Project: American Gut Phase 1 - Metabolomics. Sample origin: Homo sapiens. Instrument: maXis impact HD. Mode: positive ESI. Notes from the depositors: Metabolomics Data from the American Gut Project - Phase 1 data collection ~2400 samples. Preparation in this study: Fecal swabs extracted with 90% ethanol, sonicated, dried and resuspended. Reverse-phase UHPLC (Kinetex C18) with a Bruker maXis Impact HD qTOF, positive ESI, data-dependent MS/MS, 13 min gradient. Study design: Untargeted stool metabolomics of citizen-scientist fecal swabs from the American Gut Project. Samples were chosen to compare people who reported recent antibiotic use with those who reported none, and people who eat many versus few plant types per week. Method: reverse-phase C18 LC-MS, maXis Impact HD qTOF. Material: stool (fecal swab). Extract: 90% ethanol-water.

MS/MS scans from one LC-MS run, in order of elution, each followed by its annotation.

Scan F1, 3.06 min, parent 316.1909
m/z 316.1908 intensidad 999 (C19H26NO3+ (precursor))
m/z 152.0785 intensidad 40
m/z 151.0755 intensidad 529 (C9H11O2+ loss of C10H15NO)
m/z 119.0489 intensidad 48 (C8H7O+ loss of C11H19NO2)
m/z 107.0495 intensidad 89 (C7H7O+)
Result: Ion formula C19H26NO3+; adduct and structure open.

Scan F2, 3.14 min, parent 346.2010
m/z 346.2008 intensidad 999 (C20H28NO4+ (precursor))
m/z 344.1945 intensidad 26
m/z 335.8854 intensidad 34
m/z 326.1354 intensidad 47
m/z 318.6726 intensidad 27
m/z 317.0539 intensidad 26
m/z 274.0235 intensidad 44
m/z 263.0924 intensidad 25
m/z 241.1373 intensidad 26
m/z 209.1295 intensidad 37
m/z 196.1383 intensidad 29
m/z 193.1044 intensidad 26
m/z 186.0499 intensidad 30
m/z 183.0216 intensidad 25
m/z 151.0750 intensidad 538 (C9H11O2+ loss of C11H17NO2)
m/z 147.0856 intensidad 65
m/z 138.0691 intensidad 33
m/z 137.0587 intensidad 267 (C8H9O2+)
m/z 114.0355 intensidad 26
m/z 95.0512 intensidad 31
m/z 92.0586 intensidad 31
m/z 85.0649 intensidad 29 (C5H9O+)
Result: Ion formula C20H28NO4+; adduct and structure open.

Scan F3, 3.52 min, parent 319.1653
m/z 319.1673 intensidad 369 (C17H23N2O4+ (precursor))
m/z 302.1611 intensidad 135 (C17H22N2O3+•)
m/z 301.1533 intensidad 676 (C17H21N2O3+ loss of H2O)
m/z 291.1742 intensidad 194
m/z 273.1636 intensidad 250
m/z 263.1443 intensidad 69
m/z 257.1606 intensidad 68
m/z 231.1591 intensidad 65
m/z 194.1081 intensidad 79
m/z 194.0807 intensidad 881 (C10H12NO3+ loss of C7H11NO)
m/z 177.0781 intensidad 114 (C10H11NO2+•)
m/z 176.0700 intensidad 194 (C10H10NO2+ loss of C7H13NO2)
m/z 170.1003 intensidad 143
m/z 169.1069 intensidad 106
m/z 168.0795 intensidad 88 (C12H10N+ loss of C5H13NO4)
m/z 167.0889 intensidad 117
m/z 166.0868 intensidad 999 (C9H12NO2+ loss of C8H11NO2)
m/z 149.0792 intensidad 153
m/z 148.0745 intensidad 783 (C9H10NO+ loss of C8H13NO3)
m/z 144.0802 intensidad 88 (C10H10N+ loss of C7H13NO4)
m/z 138.0921 intensidad 79
m/z 134.0605 intensidad 272 (C8H8NO+ loss of C9H15NO3)
Result: C17H23N2O4+; most likely C17H22N2O4 as [M+H]+. No structure assigned.

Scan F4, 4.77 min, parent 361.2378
m/z 361.2370 intensidad 392 (C22H33O4+ (precursor))
m/z 359.1807 intensidad 103
m/z 345.2438 intensidad 262
m/z 344.2314 intensidad 210
m/z 343.2265 intensidad 999 (C22H31O3+ loss of H2O)
m/z 327.2347 intensidad 71
m/z 316.2371 intensidad 110
m/z 315.2319 intensidad 558 (C21H31O2+ loss of CH2O2)
m/z 299.2353 intensidad 194 (C21H31O+ loss of CH2O3)
m/z 298.2260 intensidad 87
m/z 297.2207 intensidad 619 (C21H29O+ loss of CH2O2 + H2O)
m/z 279.2112 intensidad 100 (C21H27+ loss of CH6O4)
m/z 269.1860 intensidad 76
m/z 255.2084 intensidad 64
m/z 241.1981 intensidad 64
m/z 239.1805 intensidad 65
m/z 227.1800 intensidad 75 (C17H23+ loss of C5H10O4)
m/z 185.1315 intensidad 80 (C14H17+ loss of C8H16O4)
m/z 173.1326 intensidad 99 (C13H17+ loss of C9H16O4)
m/z 171.1167 intensidad 68 (C13H15+ loss of C9H18O4)
m/z 147.1156 intensidad 70 (C11H15+)
m/z 145.1019 intensidad 121
Result: Ion formula C22H33O4+; adduct and structure open.

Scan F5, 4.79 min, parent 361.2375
m/z 361.2372 intensidad 411 (C22H33O4+ (precursor))
m/z 345.2396 intensidad 73
m/z 344.2297 intensidad 243
m/z 343.2274 intensidad 999 (C22H31O3+ loss of H2O)
m/z 325.2169 intensidad 63 (C22H29O2+ loss of 2 H2O)
m/z 316.2355 intensidad 131
m/z 315.2313 intensidad 575 (C21H31O2+ loss of CH2O2)
m/z 298.2237 intensidad 131
m/z 297.2214 intensidad 512 (C21H29O+ loss of CH2O2 + H2O)
m/z 279.2117 intensidad 115 (C21H27+ loss of CH6O4)
m/z 269.1890 intensidad 85 (C19H25O+ loss of C3H8O3)
m/z 255.2103 intensidad 58 (C19H27+ loss of C3H6O4)
m/z 241.1975 intensidad 54
m/z 227.1766 intensidad 56
m/z 185.1328 intensidad 50 (C14H17+ loss of C8H16O4)
m/z 173.1327 intensidad 76 (C13H17+ loss of C9H16O4)
m/z 171.1168 intensidad 55 (C13H15+ loss of C9H18O4)
m/z 159.1184 intensidad 41
m/z 145.0999 intensidad 59
m/z 133.1004 intensidad 68
Result: Ion formula C22H33O4+; adduct and structure open.
